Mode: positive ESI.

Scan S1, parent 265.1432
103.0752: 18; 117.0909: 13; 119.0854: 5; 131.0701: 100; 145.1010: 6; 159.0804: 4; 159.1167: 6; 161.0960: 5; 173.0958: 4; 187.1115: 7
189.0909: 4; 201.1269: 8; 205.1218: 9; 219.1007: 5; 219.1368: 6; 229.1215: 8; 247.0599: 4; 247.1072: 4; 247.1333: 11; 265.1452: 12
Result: The ion is C15H21O4+. (p = 1.00). Elutes at 4.5 min.
Peak formulas, by exact mass: 103.0752 = C5H11O2+; 117.0909 = C6H13O2+; 119.0854 = C9H11+; 131.0701 = C6H11O3+; 159.0804 = C11H11O+; 161.0960 = C11H13O+; 173.0958 = C12H13O+; 187.1115 = C13H15O+; 189.0909 = C12H13O2+; 201.1269 = C14H17O+; 205.1218 = C13H17O2+; 219.1007 = C13H15O3+; 219.1368 = C14H19O2+; 229.1215 = C15H17O2+; 247.1333 = C15H19O3+; 265.1452 = C15H21O4+ precursor

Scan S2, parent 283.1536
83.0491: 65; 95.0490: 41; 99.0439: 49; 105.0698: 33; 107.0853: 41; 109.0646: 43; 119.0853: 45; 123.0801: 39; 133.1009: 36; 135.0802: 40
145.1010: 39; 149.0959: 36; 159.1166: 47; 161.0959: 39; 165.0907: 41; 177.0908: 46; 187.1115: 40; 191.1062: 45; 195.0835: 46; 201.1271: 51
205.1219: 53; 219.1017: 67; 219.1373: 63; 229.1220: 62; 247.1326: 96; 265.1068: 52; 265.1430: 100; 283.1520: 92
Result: The ion is C15H23O5+. (p = 1.00). Elutes at 4.5 min.
Peak formulas, by exact mass: 83.0491 = C5H7O+; 95.0490 = C6H7O+; 99.0439 = C5H7O2+; 105.0698 = C8H9+; 107.0853 = C8H11+; 109.0646 = C7H9O+; 119.0853 = C9H11+; 149.0959 = C10H13O+; 161.0959 = C11H13O+; 165.0907 = C10H13O2+; 177.0908 = C11H13O2+; 187.1115 = C13H15O+; 191.1062 = C12H15O2+; 201.1271 = C14H17O+; 205.1219 = C13H17O2+; 219.1017 = C13H15O3+; 219.1373 = C14H19O2+; 229.1220 = C15H17O2+; 247.1326 = C15H19O3+; 265.1430 = C15H21O4+; 283.1520 = C15H23O5+ precursor

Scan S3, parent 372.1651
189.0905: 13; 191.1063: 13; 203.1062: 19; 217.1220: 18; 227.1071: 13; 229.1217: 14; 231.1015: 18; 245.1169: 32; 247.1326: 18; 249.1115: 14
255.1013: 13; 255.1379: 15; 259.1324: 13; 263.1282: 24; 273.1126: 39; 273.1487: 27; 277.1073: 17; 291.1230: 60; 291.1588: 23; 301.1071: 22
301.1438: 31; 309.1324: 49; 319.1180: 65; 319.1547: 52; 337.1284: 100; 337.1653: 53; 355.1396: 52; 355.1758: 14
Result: C17H26NO8+; most likely C17H22O8 as [M+NH4]+. No structure assigned. (p = 0.95). Elutes at 4.5 min.
Peak formulas, by exact mass: 189.0905 = C12H13O2+; 191.1063 = C12H15O2+; 203.1062 = C13H15O2+; 217.1220 = C14H17O2+; 227.1071 = C15H15O2+; 229.1217 = C15H17O2+; 231.1015 = C14H15O3+; 245.1169 = C15H17O3+; 247.1326 = C15H19O3+; 249.1115 = C14H17O4+; 255.1013 = C16H15O3+; 259.1324 = C16H19O3+; 263.1282 = C15H19O4+; 277.1073 = C15H17O5+; 291.1230 = C16H19O5+; 301.1071 = C17H17O5+; 309.1324 = C16H21O6+; 319.1180 = C17H19O6+; 337.1284 = C17H21O7+

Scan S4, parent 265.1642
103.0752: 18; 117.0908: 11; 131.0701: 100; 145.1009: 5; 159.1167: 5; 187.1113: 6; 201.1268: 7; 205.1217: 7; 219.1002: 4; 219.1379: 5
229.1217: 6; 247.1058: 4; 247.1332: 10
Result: C12H25O6+; most likely C12H24O6 as [M+H]+. No structure assigned. (p = 0.93). Elutes at 4.5 min.
Peak formulas, by exact mass: 103.0752 = C5H11O2+; 117.0908 = C6H13O2+; 131.0701 = C6H11O3+
Candidates for C12H24O6 [M+H]+, with the chance of each: 2-[2-(2-hydroxypropoxy)propoxy]propyl 2-hydroxypropanoate, CC(O)COC(C)COC(C)COC(=O)C(C)O: 0.10; CC(O)COC(C)COC(C)COC(C)C(=O)O (in silico): 0.05; not listed: 0.85

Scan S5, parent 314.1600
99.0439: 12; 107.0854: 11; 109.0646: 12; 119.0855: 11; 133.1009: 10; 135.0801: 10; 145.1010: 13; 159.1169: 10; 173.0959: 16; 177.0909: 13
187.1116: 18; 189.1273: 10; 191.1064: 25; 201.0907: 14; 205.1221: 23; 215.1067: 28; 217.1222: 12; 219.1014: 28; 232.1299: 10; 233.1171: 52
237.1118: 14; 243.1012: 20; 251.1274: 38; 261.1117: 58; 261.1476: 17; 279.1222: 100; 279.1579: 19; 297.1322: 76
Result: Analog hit: Ambrosic acid | C=C(C(=O)O)C1CC2(C)C(=O)CCC23OC1CC3C | [M+NH4]+ | delta +31.9898 | +O2. That gives C15H20O6 ([M+NH4]+). Treat the relationship as a lead only. Elutes at 4.5 min.
Peak formulas, by exact mass: 99.0439 = C5H7O2+; 107.0854 = C8H11+; 109.0646 = C7H9O+; 119.0855 = C9H11+; 173.0959 = C12H13O+; 177.0909 = C11H13O2+; 187.1116 = C13H15O+; 191.1064 = C12H15O2+; 201.0907 = C13H13O2+; 205.1221 = C13H17O2+; 215.1067 = C14H15O2+; 217.1222 = C14H17O2+; 219.1014 = C13H15O3+; 233.1171 = C14H17O3+; 243.1012 = C15H15O3+; 251.1274 = C14H19O4+; 261.1117 = C15H17O4+; 279.1222 = C15H19O5+; 297.1322 = C15H21O6+

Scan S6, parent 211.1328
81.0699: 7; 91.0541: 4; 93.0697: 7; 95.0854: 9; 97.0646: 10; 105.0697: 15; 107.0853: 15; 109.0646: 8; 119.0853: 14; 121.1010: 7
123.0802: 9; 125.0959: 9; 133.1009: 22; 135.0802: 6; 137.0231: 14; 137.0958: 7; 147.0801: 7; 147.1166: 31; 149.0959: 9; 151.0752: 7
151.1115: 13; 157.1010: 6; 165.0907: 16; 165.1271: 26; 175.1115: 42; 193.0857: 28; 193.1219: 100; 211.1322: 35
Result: The ion is C12H19O3+. (p = 0.99). Elutes at 4.5 min.
Peak formulas, by exact mass: 81.0699 = C6H9+; 91.0541 = C7H7+; 93.0697 = C7H9+; 95.0854 = C7H11+; 97.0646 = C6H9O+; 105.0697 = C8H9+; 107.0853 = C8H11+; 109.0646 = C7H9O+; 119.0853 = C9H11+; 125.0959 = C8H13O+; 137.0958 = C9H13O+; 147.0801 = C10H11O+; 147.1166 = C11H15+; 149.0959 = C10H13O+; 151.0752 = C9H11O2+; 151.1115 = C10H15O+; 157.1010 = C12H13+; 165.0907 = C10H13O2+; 165.1271 = C11H17O+; 175.1115 = C12H15O+; 193.1219 = C12H17O2+; 211.1322 = C12H19O3+ precursor

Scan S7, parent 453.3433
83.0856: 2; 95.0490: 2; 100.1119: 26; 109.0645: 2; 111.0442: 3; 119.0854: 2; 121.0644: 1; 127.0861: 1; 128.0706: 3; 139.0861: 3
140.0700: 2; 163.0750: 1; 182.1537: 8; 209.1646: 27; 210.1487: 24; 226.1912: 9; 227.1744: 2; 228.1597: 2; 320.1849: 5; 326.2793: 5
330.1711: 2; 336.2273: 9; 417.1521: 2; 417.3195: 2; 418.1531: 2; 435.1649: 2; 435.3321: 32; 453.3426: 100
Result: The ion is C24H45N4O4+. Likely class: Lactams. (p = 1.00). Elutes at 4.5 min.
Peak formulas, by exact mass: 83.0856 = C6H11+; 95.0490 = C6H7O+; 100.1119 = C6H14N+; 109.0645 = C7H9O+; 111.0442 = C6H7O2+; 119.0854 = C9H11+; 121.0644 = C8H9O+; 127.0861 = C6H11N2O+; 128.0706 = C6H10NO2+; 139.0861 = C7H11N2O+; 140.0700 = C7H10NO2+; 163.0750 = C10H11O2+; 182.1537 = C11H20NO+; 209.1646 = C12H21N2O+; 210.1487 = C12H20NO2+; 226.1912 = C12H24N3O+; 227.1744 = C12H23N2O2+; 228.1597 = C12H22NO3+; 326.2793 = C18H36N3O2+; 336.2273 = C18H30N3O3+; 435.3321 = C24H43N4O3+; 453.3426 = C24H45N4O4+ precursor

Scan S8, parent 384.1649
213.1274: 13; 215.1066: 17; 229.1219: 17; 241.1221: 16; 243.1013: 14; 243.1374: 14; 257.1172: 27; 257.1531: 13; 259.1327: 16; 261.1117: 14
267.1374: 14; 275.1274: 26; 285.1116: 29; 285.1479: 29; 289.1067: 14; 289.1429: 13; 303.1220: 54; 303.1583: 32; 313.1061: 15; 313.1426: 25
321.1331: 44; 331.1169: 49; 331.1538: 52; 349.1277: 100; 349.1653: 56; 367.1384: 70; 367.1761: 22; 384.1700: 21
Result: C18H26NO8+; most likely C18H22O8 as [M+NH4]+. No structure assigned. (p = 0.96). Elutes at 4.6 min.
Peak formulas, by exact mass: 213.1274 = C15H17O+; 215.1066 = C14H15O2+; 229.1219 = C15H17O2+; 241.1221 = C16H17O2+; 243.1013 = C15H15O3+; 243.1374 = C16H19O2+; 257.1172 = C16H17O3+; 257.1531 = C17H21O2+; 259.1327 = C16H19O3+; 261.1117 = C15H17O4+; 275.1274 = C16H19O4+; 285.1116 = C17H17O4+; 289.1067 = C16H17O5+; 289.1429 = C17H21O4+; 303.1220 = C17H19O5+; 313.1061 = C18H17O5+; 321.1331 = C17H21O6+; 331.1169 = C18H19O6+; 349.1277 = C18H21O7+; 367.1384 = C18H23O8+

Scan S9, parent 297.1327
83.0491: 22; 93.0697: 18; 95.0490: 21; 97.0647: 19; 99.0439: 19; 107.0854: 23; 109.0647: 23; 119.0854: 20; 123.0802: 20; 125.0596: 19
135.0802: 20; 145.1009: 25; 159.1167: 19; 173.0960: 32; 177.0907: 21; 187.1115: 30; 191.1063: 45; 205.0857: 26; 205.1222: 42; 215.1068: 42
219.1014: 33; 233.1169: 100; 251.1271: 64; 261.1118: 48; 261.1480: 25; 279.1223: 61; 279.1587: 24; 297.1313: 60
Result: The ion is C15H21O6+. (p = 1.00). Elutes at 4.6 min.
Peak formulas, by exact mass: 83.0491 = C5H7O+; 93.0697 = C7H9+; 95.0490 = C6H7O+; 97.0647 = C6H9O+; 99.0439 = C5H7O2+; 107.0854 = C8H11+; 109.0647 = C7H9O+; 119.0854 = C9H11+; 125.0596 = C7H9O2+; 173.0960 = C12H13O+; 177.0907 = C11H13O2+; 187.1115 = C13H15O+; 191.1063 = C12H15O2+; 205.0857 = C12H13O3+; 205.1222 = C13H17O2+; 215.1068 = C14H15O2+; 219.1014 = C13H15O3+; 233.1169 = C14H17O3+; 251.1271 = C14H19O4+; 261.1118 = C15H17O4+; 279.1223 = C15H19O5+; 297.1313 = C15H21O6+ precursor

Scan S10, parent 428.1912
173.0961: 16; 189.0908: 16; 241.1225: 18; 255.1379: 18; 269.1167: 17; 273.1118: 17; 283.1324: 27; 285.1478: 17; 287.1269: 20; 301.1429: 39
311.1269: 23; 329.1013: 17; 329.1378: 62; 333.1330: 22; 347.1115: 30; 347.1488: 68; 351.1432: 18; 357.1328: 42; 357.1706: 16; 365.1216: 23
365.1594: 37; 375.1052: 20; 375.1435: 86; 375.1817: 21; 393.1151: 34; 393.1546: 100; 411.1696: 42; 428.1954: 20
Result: C20H30NO9+; most likely C20H26O9 as [M+NH4]+. No structure assigned. (p = 0.98). Elutes at 4.6 min.
Peak formulas, by exact mass: 173.0961 = C12H13O+; 189.0908 = C12H13O2+; 255.1379 = C17H19O2+; 269.1167 = C17H17O3+; 283.1324 = C18H19O3+; 285.1478 = C18H21O3+; 287.1269 = C17H19O4+; 301.1429 = C18H21O4+; 311.1269 = C19H19O4+; 329.1013 = C18H17O6+; 329.1378 = C19H21O5+; 333.1330 = C18H21O6+; 347.1115 = C18H19O7+; 347.1488 = C19H23O6+; 351.1432 = C18H23O7+; 357.1328 = C20H21O6+; 365.1216 = C18H21O8+; 365.1594 = C19H25O7+; 375.1435 = C20H23O7+; 393.1546 = C20H25O8+; 428.1954 = C20H30NO9+ precursor

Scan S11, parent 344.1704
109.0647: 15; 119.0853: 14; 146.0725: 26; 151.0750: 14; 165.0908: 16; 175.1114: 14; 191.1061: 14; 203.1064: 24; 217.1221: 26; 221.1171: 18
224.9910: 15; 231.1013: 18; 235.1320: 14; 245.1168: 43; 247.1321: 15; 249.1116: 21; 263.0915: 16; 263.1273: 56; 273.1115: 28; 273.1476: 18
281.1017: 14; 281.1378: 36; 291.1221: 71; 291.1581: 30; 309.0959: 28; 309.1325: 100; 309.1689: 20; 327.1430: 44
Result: C16H26NO7+; most likely C16H22O7 as [M+NH4]+. No structure assigned. (p = 0.96). Elutes at 4.6 min.
Peak formulas, by exact mass: 109.0647 = C7H9O+; 119.0853 = C9H11+; 146.0725 = C10H10O+•; 151.0750 = C9H11O2+; 165.0908 = C10H13O2+; 175.1114 = C12H15O+; 191.1061 = C12H15O2+; 203.1064 = C13H15O2+; 217.1221 = C14H17O2+; 221.1171 = C13H17O3+; 231.1013 = C14H15O3+; 235.1320 = C14H19O3+; 245.1168 = C15H17O3+; 247.1321 = C15H19O3+; 249.1116 = C14H17O4+; 263.0915 = C14H15O5+; 263.1273 = C15H19O4+; 273.1115 = C16H17O4+; 281.1017 = C14H17O6+; 281.1378 = C15H21O5+; 291.1221 = C16H19O5+; 309.1325 = C16H21O6+; 327.1430 = C16H23O7+

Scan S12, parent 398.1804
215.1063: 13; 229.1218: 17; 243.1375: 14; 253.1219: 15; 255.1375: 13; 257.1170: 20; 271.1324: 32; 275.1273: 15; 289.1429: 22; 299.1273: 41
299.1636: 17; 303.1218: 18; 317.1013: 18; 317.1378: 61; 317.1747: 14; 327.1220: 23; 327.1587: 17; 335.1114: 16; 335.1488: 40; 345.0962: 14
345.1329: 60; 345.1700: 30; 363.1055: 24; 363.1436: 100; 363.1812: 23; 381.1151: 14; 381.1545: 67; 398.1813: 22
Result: The ion is C19H28NO8+. (p = 1.00). Elutes at 4.6 min.
Peak formulas, by exact mass: 215.1063 = C14H15O2+; 229.1218 = C15H17O2+; 243.1375 = C16H19O2+; 253.1219 = C17H17O2+; 255.1375 = C17H19O2+; 257.1170 = C16H17O3+; 271.1324 = C17H19O3+; 275.1273 = C16H19O4+; 289.1429 = C17H21O4+; 299.1273 = C18H19O4+; 303.1218 = C17H19O5+; 317.1013 = C17H17O6+; 317.1378 = C18H21O5+; 327.1220 = C19H19O5+; 335.1114 = C17H19O7+; 335.1488 = C18H23O6+; 345.1329 = C19H21O6+; 363.1436 = C19H23O7+; 381.1545 = C19H25O8+; 398.1813 = C19H28NO8+ precursor

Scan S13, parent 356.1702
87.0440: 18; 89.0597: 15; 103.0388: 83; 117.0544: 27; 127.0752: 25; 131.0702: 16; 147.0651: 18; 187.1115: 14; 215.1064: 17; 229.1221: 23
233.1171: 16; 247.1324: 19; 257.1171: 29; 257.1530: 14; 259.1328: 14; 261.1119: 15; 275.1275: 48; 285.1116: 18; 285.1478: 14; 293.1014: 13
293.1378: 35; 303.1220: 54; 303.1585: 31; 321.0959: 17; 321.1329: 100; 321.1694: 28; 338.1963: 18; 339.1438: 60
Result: The ion is C17H26NO7+. (p = 1.00). Elutes at 4.6 min.
Peak formulas, by exact mass: 87.0440 = C4H7O2+; 89.0597 = C4H9O2+; 103.0388 = C4H7O3+; 117.0544 = C5H9O3+; 127.0752 = C7H11O2+; 131.0702 = C6H11O3+; 147.0651 = C6H11O4+; 187.1115 = C13H15O+; 215.1064 = C14H15O2+; 229.1221 = C15H17O2+; 233.1171 = C14H17O3+; 247.1324 = C15H19O3+; 257.1171 = C16H17O3+; 259.1328 = C16H19O3+; 261.1119 = C15H17O4+; 275.1275 = C16H19O4+; 285.1116 = C17H17O4+; 293.1014 = C15H17O6+; 293.1378 = C16H21O5+; 303.1220 = C17H19O5+; 321.1329 = C17H21O6+; 339.1438 = C17H23O7+

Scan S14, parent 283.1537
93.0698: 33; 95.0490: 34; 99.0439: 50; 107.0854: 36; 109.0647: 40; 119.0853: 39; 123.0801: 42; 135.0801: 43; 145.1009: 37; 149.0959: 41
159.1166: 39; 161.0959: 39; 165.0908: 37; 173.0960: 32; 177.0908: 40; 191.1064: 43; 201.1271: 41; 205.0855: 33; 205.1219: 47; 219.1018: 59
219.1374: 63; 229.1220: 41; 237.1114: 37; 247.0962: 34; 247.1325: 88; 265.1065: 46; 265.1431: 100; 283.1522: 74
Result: The ion is C15H23O5+. (p = 1.00). Elutes at 4.6 min.
Peak formulas, by exact mass: 93.0698 = C7H9+; 95.0490 = C6H7O+; 99.0439 = C5H7O2+; 107.0854 = C8H11+; 109.0647 = C7H9O+; 119.0853 = C9H11+; 149.0959 = C10H13O+; 161.0959 = C11H13O+; 165.0908 = C10H13O2+; 173.0960 = C12H13O+; 177.0908 = C11H13O2+; 191.1064 = C12H15O2+; 201.1271 = C14H17O+; 205.0855 = C12H13O3+; 205.1219 = C13H17O2+; 219.1018 = C13H15O3+; 219.1374 = C14H19O2+; 229.1220 = C15H17O2+; 237.1114 = C13H17O4+; 247.1325 = C15H19O3+; 265.1431 = C15H21O4+; 283.1522 = C15H23O5+ precursor

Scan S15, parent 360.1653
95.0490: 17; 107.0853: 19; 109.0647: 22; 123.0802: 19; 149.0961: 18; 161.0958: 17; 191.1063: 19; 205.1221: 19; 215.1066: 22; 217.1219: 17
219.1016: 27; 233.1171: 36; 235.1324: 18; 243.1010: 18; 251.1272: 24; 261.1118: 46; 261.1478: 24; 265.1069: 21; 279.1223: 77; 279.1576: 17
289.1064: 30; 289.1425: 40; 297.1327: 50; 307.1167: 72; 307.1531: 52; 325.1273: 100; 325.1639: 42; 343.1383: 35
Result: C16H26NO8+; most likely C16H22O8 as [M+NH4]+. No structure assigned. (p = 0.96). Elutes at 4.6 min.
Peak formulas, by exact mass: 95.0490 = C6H7O+; 107.0853 = C8H11+; 109.0647 = C7H9O+; 149.0961 = C10H13O+; 161.0958 = C11H13O+; 191.1063 = C12H15O2+; 205.1221 = C13H17O2+; 215.1066 = C14H15O2+; 217.1219 = C14H17O2+; 219.1016 = C13H15O3+; 233.1171 = C14H17O3+; 235.1324 = C14H19O3+; 243.1010 = C15H15O3+; 251.1272 = C14H19O4+; 261.1118 = C15H17O4+; 265.1069 = C14H17O5+; 279.1223 = C15H19O5+; 289.1064 = C16H17O5+; 297.1327 = C15H21O6+; 307.1167 = C16H19O6+; 325.1273 = C16H21O7+; 343.1383 = C16H23O8+

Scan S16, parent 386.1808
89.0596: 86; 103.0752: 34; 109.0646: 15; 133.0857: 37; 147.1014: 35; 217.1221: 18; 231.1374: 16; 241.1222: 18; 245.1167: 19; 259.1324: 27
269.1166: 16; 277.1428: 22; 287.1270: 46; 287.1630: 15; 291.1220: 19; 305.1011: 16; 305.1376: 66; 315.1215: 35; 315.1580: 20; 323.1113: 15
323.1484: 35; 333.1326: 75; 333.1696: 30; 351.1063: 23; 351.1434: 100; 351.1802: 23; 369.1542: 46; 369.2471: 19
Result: C18H28NO8+; most likely C18H24O8 as [M+NH4]+. No structure assigned. (p = 0.99). Elutes at 4.6 min.
Peak formulas, by exact mass: 89.0596 = C4H9O2+; 103.0752 = C5H11O2+; 109.0646 = C7H9O+; 147.1014 = C7H15O3+; 217.1221 = C14H17O2+; 231.1374 = C15H19O2+; 241.1222 = C16H17O2+; 245.1167 = C15H17O3+; 259.1324 = C16H19O3+; 269.1166 = C17H17O3+; 277.1428 = C16H21O4+; 287.1270 = C17H19O4+; 291.1220 = C16H19O5+; 305.1011 = C16H17O6+; 305.1376 = C17H21O5+; 315.1215 = C18H19O5+; 323.1113 = C16H19O7+; 323.1484 = C17H23O6+; 333.1326 = C18H21O6+; 351.1434 = C18H23O7+; 369.1542 = C18H25O8+

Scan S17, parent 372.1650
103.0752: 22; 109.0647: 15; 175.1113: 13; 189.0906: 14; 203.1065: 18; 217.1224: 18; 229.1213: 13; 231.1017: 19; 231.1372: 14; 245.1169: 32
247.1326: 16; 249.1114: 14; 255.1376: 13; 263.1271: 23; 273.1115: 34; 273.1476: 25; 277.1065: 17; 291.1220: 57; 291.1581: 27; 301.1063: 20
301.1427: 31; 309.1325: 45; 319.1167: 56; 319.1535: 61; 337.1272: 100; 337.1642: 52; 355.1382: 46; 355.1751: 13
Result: C17H26NO8+; most likely C17H22O8 as [M+NH4]+. No structure assigned. (p = 0.97). Elutes at 4.7 min.
Peak formulas, by exact mass: 103.0752 = C5H11O2+; 109.0647 = C7H9O+; 175.1113 = C12H15O+; 189.0906 = C12H13O2+; 203.1065 = C13H15O2+; 217.1224 = C14H17O2+; 229.1213 = C15H17O2+; 231.1017 = C14H15O3+; 231.1372 = C15H19O2+; 245.1169 = C15H17O3+; 247.1326 = C15H19O3+; 249.1114 = C14H17O4+; 263.1271 = C15H19O4+; 273.1115 = C16H17O4+; 277.1065 = C15H17O5+; 291.1220 = C16H19O5+; 301.1063 = C17H17O5+; 309.1325 = C16H21O6+; 319.1167 = C17H19O6+; 337.1272 = C17H21O7+; 355.1382 = C17H23O8+

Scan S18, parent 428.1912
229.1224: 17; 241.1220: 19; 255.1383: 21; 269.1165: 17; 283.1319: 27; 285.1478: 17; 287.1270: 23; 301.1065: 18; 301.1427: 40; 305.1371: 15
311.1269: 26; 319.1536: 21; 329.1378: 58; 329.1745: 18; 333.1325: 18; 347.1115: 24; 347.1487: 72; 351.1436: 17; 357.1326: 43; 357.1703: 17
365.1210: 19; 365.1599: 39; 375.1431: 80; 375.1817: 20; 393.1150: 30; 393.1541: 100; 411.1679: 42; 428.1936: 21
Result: C20H30NO9+; most likely C20H26O9 as [M+NH4]+. No structure assigned. (p = 0.97). Elutes at 4.7 min.
Peak formulas, by exact mass: 229.1224 = C15H17O2+; 255.1383 = C17H19O2+; 269.1165 = C17H17O3+; 283.1319 = C18H19O3+; 285.1478 = C18H21O3+; 287.1270 = C17H19O4+; 301.1065 = C17H17O5+; 301.1427 = C18H21O4+; 305.1371 = C17H21O5+; 311.1269 = C19H19O4+; 319.1536 = C18H23O5+; 329.1378 = C19H21O5+; 333.1325 = C18H21O6+; 347.1115 = C18H19O7+; 347.1487 = C19H23O6+; 351.1436 = C18H23O7+; 357.1326 = C20H21O6+; 365.1599 = C19H25O7+; 375.1431 = C20H23O7+; 393.1541 = C20H25O8+; 428.1936 = C20H30NO9+ precursor

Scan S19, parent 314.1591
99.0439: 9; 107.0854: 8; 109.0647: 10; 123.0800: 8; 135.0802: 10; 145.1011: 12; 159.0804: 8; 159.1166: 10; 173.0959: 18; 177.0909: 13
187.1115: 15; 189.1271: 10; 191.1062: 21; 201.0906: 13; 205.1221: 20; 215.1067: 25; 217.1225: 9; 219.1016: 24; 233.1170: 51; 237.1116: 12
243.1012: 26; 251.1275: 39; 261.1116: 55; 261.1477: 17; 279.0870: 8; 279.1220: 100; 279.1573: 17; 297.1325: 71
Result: Level 3: related to the [M+NH4]+ ion of Ambrosic acid, C=C(C(=O)O)C1CC2(C)C(=O)CCC23OC1CC3C, with +O2 (+31.9898 Da). So [M+NH4]+ of C15H20O6. The scaffold is a hypothesis. Elutes at 4.7 min.
Peak formulas, by exact mass: 99.0439 = C5H7O2+; 107.0854 = C8H11+; 109.0647 = C7H9O+; 159.0804 = C11H11O+; 173.0959 = C12H13O+; 177.0909 = C11H13O2+; 187.1115 = C13H15O+; 191.1062 = C12H15O2+; 201.0906 = C13H13O2+; 205.1221 = C13H17O2+; 215.1067 = C14H15O2+; 217.1225 = C14H17O2+; 219.1016 = C13H15O3+; 233.1170 = C14H17O3+; 243.1012 = C15H15O3+; 251.1275 = C14H19O4+; 261.1116 = C15H17O4+; 279.1220 = C15H19O5+; 297.1325 = C15H21O6+

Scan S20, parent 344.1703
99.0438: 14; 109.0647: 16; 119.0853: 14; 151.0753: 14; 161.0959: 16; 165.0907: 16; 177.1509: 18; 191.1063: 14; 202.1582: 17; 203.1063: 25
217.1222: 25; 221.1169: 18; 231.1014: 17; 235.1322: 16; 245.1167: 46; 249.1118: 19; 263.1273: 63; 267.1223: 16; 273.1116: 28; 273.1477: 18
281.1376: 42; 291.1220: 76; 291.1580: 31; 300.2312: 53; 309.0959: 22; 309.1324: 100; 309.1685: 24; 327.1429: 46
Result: C16H26NO7+; most likely C16H22O7 as [M+NH4]+. No structure assigned. (p = 0.97). Elutes at 4.7 min.
Peak formulas, by exact mass: 99.0438 = C5H7O2+; 109.0647 = C7H9O+; 119.0853 = C9H11+; 151.0753 = C9H11O2+; 161.0959 = C11H13O+; 165.0907 = C10H13O2+; 177.1509 = C12H19N+•; 191.1063 = C12H15O2+; 202.1582 = C14H20N+; 203.1063 = C13H15O2+; 217.1222 = C14H17O2+; 221.1169 = C13H17O3+; 231.1014 = C14H15O3+; 235.1322 = C14H19O3+; 245.1167 = C15H17O3+; 249.1118 = C14H17O4+; 263.1273 = C15H19O4+; 267.1223 = C14H19O5+; 273.1116 = C16H17O4+; 281.1376 = C15H21O5+; 291.1220 = C16H19O5+; 309.1324 = C16H21O6+; 327.1429 = C16H23O7+
